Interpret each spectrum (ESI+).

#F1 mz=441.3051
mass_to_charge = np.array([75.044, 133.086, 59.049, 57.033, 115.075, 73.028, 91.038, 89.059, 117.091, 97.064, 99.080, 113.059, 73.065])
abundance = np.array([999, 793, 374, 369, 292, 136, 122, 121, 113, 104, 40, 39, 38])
annotation = ["C3H7O2+", "C6H13O3+", "C3H7O+", "C3H5O+", "C6H11O2+", "C3H5O2+", "C3H7O3+", "C4H9O2+", "C6H13O2+", "C6H9O+", "C6H11O+", "", ""]
Annotation: C21H45O9+; most likely C21H44O9 as [M+H]+. No structure assigned. Estimated probability 0.98. RT = 9.8 min.
Candidates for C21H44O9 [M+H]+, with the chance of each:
CC(O)COC(C)COCC(COCC(C)OCC(C)O)OCC(C)OCC(C)O 13%
CC(CO)OCC(C)OCC(C)OCC(C)OCC(C)OCC(C)OCC(O)CO 12%
CC(O)COC(CO)COC(C)COC(C)COC(C)COC(C)COC(C)CO (in silico) 5%
CC(O)COC(C)COC(C)COC(C)COC(C)COC(C)COCC(O)CO 4%
none of these 66%

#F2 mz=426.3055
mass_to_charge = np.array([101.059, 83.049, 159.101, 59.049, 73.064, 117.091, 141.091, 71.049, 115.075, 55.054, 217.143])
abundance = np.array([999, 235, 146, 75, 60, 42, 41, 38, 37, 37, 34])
annotation = ["C5H9O2+", "C5H7O+", "C8H15O3+", "C3H7O+", "C4H9O+", "C6H13O2+", "C8H13O2+", "", "", "", ""]
Annotation: C20H44NO8+; most likely C20H40O8 as [M+NH4]+. No structure assigned. Estimated probability 0.73. RT = 9.8 min

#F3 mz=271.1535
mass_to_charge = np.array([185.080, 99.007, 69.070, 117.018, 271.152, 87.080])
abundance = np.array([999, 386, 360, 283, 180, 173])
annotation = ["C9H13O4+ (loss of C5H10O)", "C4H3O3+", "C5H9+", "C4H5O4+", "C14H23O5+ (precursor)", "C5H11O+"]
Annotation: Ion formula probably C14H23O5+. Estimated probability 0.57. RT = 9.9 min

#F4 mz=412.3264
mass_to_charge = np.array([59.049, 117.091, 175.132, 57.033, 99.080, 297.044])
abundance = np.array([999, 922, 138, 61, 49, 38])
annotation = ["C3H7O+", "C6H13O2+", "C9H19O3+", "C3H5O+", "C6H11O+", ""]
Annotation: C20H46NO7+; most likely C20H42O7 as [M+NH4]+. No structure assigned. Likely class: Organooxygen compounds. Estimated probability 0.98. RT = 9.9 min.
Candidates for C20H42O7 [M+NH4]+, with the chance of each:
CCOC(C)COC(C)COC(C)COC(C)COC(C)COC(C)CO 24%
CCOCC(C)OCC(C)OCC(C)OCC(C)OCC(C)OCC(C)O 20%
none of these 56%

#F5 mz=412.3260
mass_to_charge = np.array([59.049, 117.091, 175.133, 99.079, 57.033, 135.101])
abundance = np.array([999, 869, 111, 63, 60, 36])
annotation = ["C3H7O+", "C6H13O2+", "C9H19O3+", "C6H11O+", "C3H5O+", ""]
Annotation: C20H46NO7+; most likely C20H42O7 as [M+NH4]+. No structure assigned. Likely class: Organooxygen compounds. Estimated probability 0.99. RT = 9.9 min.
Candidates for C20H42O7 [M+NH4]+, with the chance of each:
CCOC(C)COC(C)COC(C)COC(C)COC(C)COC(C)CO 24%
CCOCC(C)OCC(C)OCC(C)OCC(C)OCC(C)OCC(C)O 20%
none of these 56%

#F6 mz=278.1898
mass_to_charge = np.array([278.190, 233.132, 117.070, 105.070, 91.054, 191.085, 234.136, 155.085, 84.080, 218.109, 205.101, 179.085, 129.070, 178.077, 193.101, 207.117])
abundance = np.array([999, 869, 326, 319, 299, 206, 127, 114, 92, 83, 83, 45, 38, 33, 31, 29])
annotation = ["C20H24N+ (precursor)", "C18H17+ (loss of C2H7N)", "C9H9+", "C8H9+", "C7H7+ benzyl/tropylium", "C15H11+ (loss of C5H13N)", "", "C12H11+", "C5H10N+", "", "C16H13+ (*C=C1c2ccccc2CCc2ccccc21)", "C14H11+ (loss of C6H13N)", "C10H9+", "", "C15H13+ (loss of C5H11N)", "C16H15+ (*C=C1c2ccccc2CCc2ccccc21)"]
Annotation: Neutral formula C20H23N ([M+H]+); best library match Amitriptyline, SMILES CN(C)CCC=C1c2ccccc2CCc2ccccc21. RT = 10.1 min

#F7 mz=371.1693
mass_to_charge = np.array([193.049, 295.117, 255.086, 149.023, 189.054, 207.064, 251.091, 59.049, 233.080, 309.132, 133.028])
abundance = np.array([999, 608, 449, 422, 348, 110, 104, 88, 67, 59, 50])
annotation = ["C10H9O4+", "C15H19O6+ (loss of C3H8O2)", "C12H15O6+", "C8H5O3+", "C11H9O3+", "C11H11O4+", "C13H15O5+", "C3H7O+", "", "C16H21O6+ (loss of C2H6O2)", "C8H5O2+"]
Annotation: C18H27O8+; most likely C18H26O8 as [M+H]+. No structure assigned. Likely class: Benzene and substituted derivatives. Estimated probability 0.97. RT = 10.1 min

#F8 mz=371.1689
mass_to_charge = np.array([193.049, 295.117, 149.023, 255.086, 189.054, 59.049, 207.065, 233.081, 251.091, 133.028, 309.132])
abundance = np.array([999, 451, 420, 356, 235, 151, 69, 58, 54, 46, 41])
annotation = ["C10H9O4+", "C15H19O6+ (loss of C3H8O2)", "C8H5O3+", "C12H15O6+", "C11H9O3+", "C3H7O+", "C11H11O4+", "", "C13H15O5+", "C8H5O2+", "C16H21O6+ (loss of C2H6O2)"]
Annotation: C18H27O8+; most likely C18H26O8 as [M+H]+. No structure assigned. Likely class: Benzene and substituted derivatives. Estimated probability 0.97. RT = 10.2 min

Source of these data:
Source given for the study: environmental samples
Instrument: Q Exactive
Preparation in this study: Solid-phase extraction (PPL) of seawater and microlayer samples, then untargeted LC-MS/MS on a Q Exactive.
Sample: setting: seaspray mesocosm; material: filter; extract: solid-phase extraction (PPL)
Data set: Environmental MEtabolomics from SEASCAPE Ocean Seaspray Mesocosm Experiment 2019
